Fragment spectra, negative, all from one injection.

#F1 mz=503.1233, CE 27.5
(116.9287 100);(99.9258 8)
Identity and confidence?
Unassigned.

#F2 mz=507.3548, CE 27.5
(507.3556 100) precursor;(410.1589 11);(230.0951 13) C14H14O3-•;(201.0564 11) C12H9O3-;(179.0231 8);(113.0247 13) C5H5O3-;(101.0245 33) C4H5O3-;(87.0089 12) C3H3O3-;(85.0295 22) C4H5O2-;(83.0140 11) C4H3O2-;(73.0297 12) C3H5O2-;(71.0138 37) C3H3O2-;(59.0139 53) C2H3O2-;(55.0189 9) C3H3O-
Identity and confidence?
C26H51O9-; most likely C26H52O9 as [M-H]-. No structure assigned. Confidence 0.94.

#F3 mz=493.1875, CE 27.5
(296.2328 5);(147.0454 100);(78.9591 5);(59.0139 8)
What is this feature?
No annotation.

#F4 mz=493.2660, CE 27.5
(433.2450 34) C21H37O9- (C2H4O2 lost);(315.0158 16);(287.0199 15);(271.0621 12);(256.0374 10);(179.0565 17) C6H11O6-;(161.0457 6) C6H9O5-;(119.0350 18) C4H7O4-;(113.0246 18) C5H5O3-;(101.0245 24) C4H5O3-;(89.0245 43) C3H5O3-;(85.0296 12) C4H5O2-;(71.0139 42) C3H3O2-;(59.0139 100) C2H3O2-
Annotation?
Level 3: related to the [M+HCOO]- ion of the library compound, CC(C)CCC1(O)C(=O)C(C)(C)C(OC2OC(CO)C(O)C(O)C2O)C(C)(C)C1O, with +CH2 (+14.0157 Da). That gives C22H40O9 ([M+HCOO]-). Probably one more CH2 (methylated form or homolog); the site is not known. The scaffold is a hypothesis.

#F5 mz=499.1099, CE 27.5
(499.1104 71) precursor;(337.0553 91) C15H13O9- (C6H10O5 lost);(237.0406 41) C11H9O6-;(233.0455 29) C12H9O5-;(219.0296 26) C11H7O5-;(177.0196 25) C9H5O4-;(175.0403 37) C10H7O3-;(175.0248 82) C6H7O6-;(161.0246 100) C9H5O3-;(149.0609 79) C9H9O2-;(133.0298 25) C8H5O2-;(115.0038 61) C4H3O4-;(71.0138 32) C3H3O2-;(59.0139 39) C2H3O2-
Best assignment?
C21H23O14-; most likely C21H24O14 as [M-H]-. No structure assigned. Confidence 0.99.

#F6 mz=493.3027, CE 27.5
(433.2812 100) C22H41O8- (C2H4O2 lost);(161.0453 5) C6H9O5-;(113.0247 6) C5H5O3-;(101.0244 24) C4H5O3-;(85.0297 18) C4H5O2-;(83.0142 4) C4H3O2-;(73.0295 12) C3H5O2-;(71.0137 24) C3H3O2-;(61.9883 7);(59.0139 75) C2H3O2-
What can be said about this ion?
Ion formula C24H45O10-; adduct and structure open. Confidence 0.98.

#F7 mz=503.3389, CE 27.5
(503.3392 100) precursor;(485.3268 3) C30H45O5- (H2O lost);(459.3504 10) C29H47O4- (CO2 lost);(441.3378 30) C29H45O3- (CH2O3 lost);(425.3067 10) C28H41O3- (C2H6O3 lost);(389.2854 3) C28H37O- (C2H10O5 lost);(377.2857 2) C27H37O- (C3H10O5 lost);(331.1762 2);(303.2969 1);(121.0291 1) C7H5O2-;(89.1090 1);(83.0505 6) C5H7O-;(73.9049 1);(59.0138 2) C2H3O2-
What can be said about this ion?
C30H47O6-; most likely C30H48O6 as [M-H]-. No structure assigned. Confidence 0.96.
Chance of each structure for C30H48O6 [M-H]-: Arjungenin, CC1(C)CCC2(C(=O)O)CCC3(C)C(=CCC4C5(C)CC(O)C(O)C(C)(CO)C5CCC43C)C2C1O 13%; CC1(C)CCCC(C)(C2CCC3(C)C2C(=O)CC2C(C)(CC(=O)O)C(C(C)(C)C(=O)O)CCC23C)O1 11%; other 76%

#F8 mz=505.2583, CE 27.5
(505.2578 59) precursor;(277.2177 100) C18H29O2-;(152.9959 52) C3H6O5P-;(78.9590 35) O3P-;(59.0139 11) C2H3O2-
Which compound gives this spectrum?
lysophosphatidylglycerol; LPG 18:3; C24H43O9P; [M-H]-.

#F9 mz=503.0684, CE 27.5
(311.0424 9) C13H11O9- (C6H8O7 lost);(191.0200 62) C6H7O7-;(179.0351 92) C9H7O4-;(173.0093 5) C6H5O6-;(149.0092 68) C4H5O6-;(135.0453 100) C8H7O2-;(134.0376 7);(129.0195 6) C5H5O4-;(111.0089 87) C5H3O3-;(87.0087 49) C3H3O3-;(85.0295 26) C4H5O2-;(72.9930 5) C2HO3-;(59.0138 5) C2H3O2-;(57.0346 6) C3H5O-
Annotation?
Ion C19H19O16-; neutral C19H20O16, RDBE 10; structure open.

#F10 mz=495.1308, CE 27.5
(495.1310 26) precursor;(286.0481 16) C15H10O6-•;(285.0409 100) C15H9O6-;(257.0469 17) C14H9O5-;(199.0405 25) C12H7O3-;(196.0012 13);(164.0119 24);(151.0038 53);(136.0172 13) C7H4O3-•;(135.0453 55) C8H7O2-;(134.0376 19) C8H6O2-•;(108.0218 19) C6H4O2-•;(107.0140 27);(65.0033 20) C4HO-
Identity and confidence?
C26H23O10-; most likely C26H24O10 as [M-H]-. No structure assigned. Confidence 0.99.
Chance of each structure for C26H24O10 [M-H]-: COc1cc(C2Oc3cc(C4CC(=O)c5c(O)cc(O)cc5O4)ccc3OC2CO)cc(OC)c1O (in silico) 11%; COc1cc(C2Oc3cc(C4CC(=O)c5c(O)cc(O)cc5O4)cc(OC)c3OC2CO)ccc1O 8%; COc1cc(C2Oc3cc(C=CC(=O)c4c(O)cc(O)cc4O)cc(OC)c3OC2CO)ccc1O 6%; other 75%

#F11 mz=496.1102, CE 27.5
(433.1146 24);(269.0458 13) C15H9O5-;(259.0612 6) C14H11O5-;(178.9987 20);(152.0116 23) C7H4O4-•;(151.0038 8);(61.9883 100)
What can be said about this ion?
Formula only (level 4): ion C21H22NO13-; adduct uncertain.

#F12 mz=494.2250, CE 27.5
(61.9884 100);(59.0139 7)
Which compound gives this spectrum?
Unknown.

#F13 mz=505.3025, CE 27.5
(505.3028 84) precursor;(255.2331 100) C16H31O2-;(249.0618 12) C9H13O8-;(113.0247 18) C5H5O3-;(99.0089 8) C4H3O3-;(95.0139 5) C5H3O2-;(87.0088 7) C3H3O3-;(85.0296 15) C4H5O2-;(75.0088 15) C2H3O3-;(72.9932 5) C2HO3-;(71.0139 14) C3H3O2-;(59.0139 16) C2H3O2-
What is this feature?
C25H45O10-; most likely C25H46O10 as [M-H]-. No structure assigned. Class: Fatty Acyls. Confidence 0.99.
Chance of each structure for C25H46O10 [M-H]-: CCCCCCCCCCCCCCCC(=O)OCC(O)COC1OC(C(=O)O)C(O)C(O)C1O (in silico) 9%; CCCCCCCCCCCCCCCC(=O)OCC(CO)OC1OC(C(=O)O)C(O)C(O)C1O (in silico) 5%; other 86%

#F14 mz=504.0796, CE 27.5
(441.0836 34);(289.0723 36) C15H13O6-;(271.0621 7) C15H11O5-;(245.0823 9) C14H13O4-;(203.0716 8) C12H11O3-;(169.0144 100) C7H5O5-;(151.0399 7) C8H7O3-;(137.0242 10) C7H5O3-;(125.0245 90) C6H5O3-;(123.0454 5) C7H7O2-;(109.0298 10) C6H5O2-;(97.0295 5) C5H5O2-;(61.9884 12);(59.0139 5) C2H3O2-
Identity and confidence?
Ion formula C22H18NO13-; adduct and structure open. Confidence 0.93.

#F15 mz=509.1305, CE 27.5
(509.1301 100) precursor;(329.0674 30) C17H13O7- (C6H12O6 lost);(287.0561 16) C15H11O6-;(270.0535 24) C15H10O5-•;(259.0619 15) C14H11O5-;(205.0146 51);(177.0195 11) C9H5O4-;(161.0248 47) C9H5O3-;(137.0244 10) C7H5O3-;(125.0246 22) C6H5O3-;(109.0296 12) C6H5O2-;(96.9600 15);(71.0139 18) C3H3O2-;(59.0139 49) C2H3O2-
Identity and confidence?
C23H25O13-; most likely C23H26O13 as [M-H]-. No structure assigned. Confidence 0.99.
Chance of each structure for C23H26O13 [M-H]-: COc1cc(C2c3c(cc(O)c(O)c3O)C(=O)OC2COC2OC(CO)C(O)C(O)C2O)ccc1O 18%; other 82%

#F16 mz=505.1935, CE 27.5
(445.1720 74) C20H29O11- (C2H4O2 lost);(299.1142 23) C14H19O7-;(163.0614 18) C6H11O5-;(161.0461 16) C6H9O5-;(125.0244 26) C6H5O3-;(113.0244 16) C5H5O3-;(103.0401 12) C4H7O3-;(101.0245 60) C4H5O3-;(89.0244 18) C3H5O3-;(85.0295 35) C4H5O2-;(83.0139 20) C4H3O2-;(73.0294 35) C3H5O2-;(71.0138 71) C3H3O2-;(59.0139 100) C2H3O2-
Identity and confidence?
Ion formula C22H33O13-; adduct and structure open. Class: Organooxygen compounds. Confidence 1.00.

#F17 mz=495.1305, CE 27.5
(495.1306 27) precursor;(286.0483 16) C15H10O6-•;(285.0408 100) C15H9O6-;(257.0459 17) C14H9O5-;(199.0401 32) C12H7O3-;(196.0015 15);(164.0114 22);(151.0037 59);(136.0167 11) C7H4O3-•;(135.0452 48) C8H7O2-;(134.0373 15) C8H6O2-•;(108.0217 16) C6H4O2-•;(107.0139 24);(65.0032 16) C4HO-
Identity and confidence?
C26H23O10-; most likely C26H24O10 as [M-H]-. No structure assigned. Confidence 0.99.
Chance of each structure for C26H24O10 [M-H]-: COc1cc(C2Oc3cc(C4CC(=O)c5c(O)cc(O)cc5O4)ccc3OC2CO)cc(OC)c1O (in silico) 11%; COc1cc(C2Oc3cc(C4CC(=O)c5c(O)cc(O)cc5O4)cc(OC)c3OC2CO)ccc1O 8%; COc1cc(C2Oc3cc(C=CC(=O)c4c(O)cc(O)cc4O)cc(OC)c3OC2CO)ccc1O 6%; other 75%

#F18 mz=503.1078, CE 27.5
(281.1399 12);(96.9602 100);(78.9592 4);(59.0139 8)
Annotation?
No annotation.

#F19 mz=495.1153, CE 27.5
(435.2609 9);(345.0833 43) C14H17O10- (C8H6O3 lost);(167.0351 18) C8H7O4-;(165.0194 90) C8H5O4-;(152.0116 7);(139.0402 100) C7H7O3-;(137.0246 22) C7H5O3-;(123.0454 12) C7H7O2-;(121.0296 6) C7H5O2-;(97.0296 20) C5H5O2-;(89.0245 5) C3H5O3-;(88.9882 7) C2HO4-;(71.0503 5) C4H7O-;(59.0139 12) C2H3O2-
Which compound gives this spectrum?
C22H23O13-; most likely C22H24O13 as [M-H]-. No structure assigned. Confidence 0.97.

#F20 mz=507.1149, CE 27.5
(165.0194 77) C8H5O4-;(121.0296 100) C7H5O2-;(59.0139 4) C2H3O2-
Annotation?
Ion formula probably C23H23O13-. Confidence 0.73.

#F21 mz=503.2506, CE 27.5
(417.2504 14) C21H37O8- (C3H2O3 lost);(399.2397 9) C21H35O7- (C3H4O4 lost);(139.0402 10) C7H7O3-;(113.0246 6) C5H5O3-;(101.0244 10) C4H5O3-;(89.0246 7) C3H5O3-;(85.0295 7) C4H5O2-;(71.0137 17) C3H3O2-;(59.0138 100) C2H3O2-
Which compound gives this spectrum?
C24H39O11-; most likely C24H40O11 as [M-H]-. No structure assigned. Class: Prenol lipids. Confidence 0.94.

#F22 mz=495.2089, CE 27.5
(89.0243 4) C3H5O3-;(88.9881 100) C2HO4-;(60.9931 18) CHO3-
What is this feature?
Ion formula probably C21H35O13-. Confidence 0.66.

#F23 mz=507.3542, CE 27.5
(507.3546 100) precursor;(283.1342 5);(179.0228 6);(113.0246 17) C5H5O3-;(101.0246 30) C4H5O3-;(99.0090 5) C4H3O3-;(87.0088 7) C3H3O3-;(85.0293 28) C4H5O2-;(83.0143 7) C4H3O2-;(73.0296 19) C3H5O2-;(71.0139 47) C3H3O2-;(61.9885 8);(59.0139 57) C2H3O2-;(55.0189 5) C3H3O-
Identity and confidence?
Ion formula C26H51O9-; adduct and structure open. Confidence 0.99.

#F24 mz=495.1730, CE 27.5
(435.2619 9);(203.0925 13) C9H15O5-;(161.0821 100) C7H13O4-;(117.0557 10) C5H9O3-;(115.0403 6) C5H7O3-;(103.0037 8) C3H3O4-;(101.0246 4) C4H5O3-;(99.0452 12) C5H7O2-;(89.0245 6) C3H5O3-;(88.9882 24) C2HO4-;(71.0139 8) C3H3O2-;(61.9884 8);(60.9932 4) CHO3-;(59.0139 63) C2H3O2-
Best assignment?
Ion formula C20H31O14-; adduct and structure open. Confidence 0.98.

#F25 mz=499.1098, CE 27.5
(499.1100 78) precursor;(337.0552 93);(237.0411 28) C11H9O6-;(233.0461 33) C12H9O5-;(219.0306 25) C11H7O5-;(177.0194 24) C9H5O4-;(175.0401 40) C10H7O3-;(175.0247 85) C6H7O6-;(161.0246 100) C9H5O3-;(149.0610 93) C9H9O2-;(115.0039 56) C4H3O4-;(85.0295 27) C4H5O2-;(71.0139 28) C3H3O2-;(59.0139 39) C2H3O2-
What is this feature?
C21H23O14-; most likely C21H24O14 as [M-H]-. No structure assigned. Confidence 0.99.

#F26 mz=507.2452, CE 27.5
(447.2240 100) C21H35O10- (C2H4O2 lost);(315.1817 27) C16H27O6- (C7H12O6 lost);(161.0458 16) C6H9O5-;(113.0245 13) C5H5O3-;(101.0244 36) C4H5O3-;(99.0088 5) C4H3O3-;(89.0244 15) C3H5O3-;(85.0295 15) C4H5O2-;(83.0139 9) C4H3O2-;(73.0294 15) C3H5O2-;(71.0138 33) C3H3O2-;(59.0138 35) C2H3O2-
Annotation?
C23H39O12-; most likely C21H36O10 as [M+CH3COO]-. No structure assigned. Class: Prenol lipids. Confidence 0.95.

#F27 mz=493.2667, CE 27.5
(433.2451 23) C21H37O9- (C2H4O2 lost);(271.1918 100) C15H27O4-;(183.1390 6);(179.0556 5) C6H11O6-;(119.0350 9) C4H7O4-;(113.0246 9) C5H5O3-;(101.0244 13) C4H5O3-;(89.0245 28) C3H5O3-;(87.0452 7) C4H7O2-;(85.0295 6) C4H5O2-;(71.0138 20) C3H3O2-;(59.0139 59) C2H3O2-
Best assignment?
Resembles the [M+HCOO]- spectrum of a known compound (CC(C)CCC1(O)C(=O)C(C)(C)C(OC2OC(CO)C(O)C(O)C2O)C(C)(C)C1O, m/z 479.2498); the precursor differs by +CH2. That gives C22H40O9 ([M+HCOO]-). The scaffold is a hypothesis.

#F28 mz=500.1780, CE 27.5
(307.1038 61) C12H19O9- (C10H11NO3 lost);(223.0453 9);(163.0615 24) C6H11O5-;(125.0245 33) C6H5O3-;(119.0352 11) C4H7O4-;(103.0400 20) C4H7O3-;(101.0243 33) C4H5O3-;(97.0297 12) C5H5O2-;(89.0244 23) C3H5O3-;(85.0295 36) C4H5O2-;(83.0139 13) C4H3O2-;(73.0295 21) C3H5O2-;(71.0138 50) C3H3O2-;(59.0139 100) C2H3O2-
Annotation?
Level 3: related to the [M+CH3COO]- ion of amygdalin, N#CC(OC1OC(COC2OC(CO)C(O)C(O)C2O)C(O)C(O)C1O)c1ccccc1, with -O (-15.9949 Da). Likely C20H27NO10, observed as [M+CH3COO]-. The link is tentative.

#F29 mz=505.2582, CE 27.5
(505.2594 20) precursor;(277.2178 100) C18H29O2-;(152.9960 19) C3H6O5P-;(78.9591 12) O3P-;(59.0139 42) C2H3O2-
What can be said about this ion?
[M-H]- of LPG 18:3, C24H43O9P. Confidence 0.94.

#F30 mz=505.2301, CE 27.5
(445.2089 100) C21H33O10- (C2H4O2 lost);(313.1666 20) C16H25O6- (C7H12O6 lost);(161.0456 14) C6H9O5-;(113.0245 16) C5H5O3-;(101.0244 32) C4H5O3-;(99.0091 6) C4H3O3-;(89.0242 8) C3H5O3-;(85.0296 16) C4H5O2-;(83.0141 8) C4H3O2-;(73.0295 17) C3H5O2-;(71.0138 31) C3H3O2-;(59.0138 24) C2H3O2-
Annotation?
C23H37O12-; most likely C21H34O10 as [M+CH3COO]-. No structure assigned. Class: Prenol lipids. Confidence 0.94.
Chance of each structure for C21H34O10 [M+CH3COO]-: CC1(C)C2CC=C(COC3OC(COC4OC(CO)C(O)C4O)C(O)C(O)C3O)C1C2 20%; CC1(C)C2C=C(COC3OC(COC4OCC(O)(CO)C4O)C(O)C(O)C3O)CC1C2 17%; C=C1C(OC2OC(COC3OCC(O)(CO)C3O)C(O)C(O)C2O)CC2CC1C2(C)C 15%; CC1(C)C2CC=C(COC3OC(COC4OCC(O)C(O)C4O)C(O)C(O)C3O)C1C2 11%; CC1(C)C2CC=C(COC3OC(COC4OCC(O)(CO)C4O)C(O)C(O)C3O)C1C2 5%; other 32%

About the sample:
Study organism: Cercis glabra
MS platform: Q Exactive
Data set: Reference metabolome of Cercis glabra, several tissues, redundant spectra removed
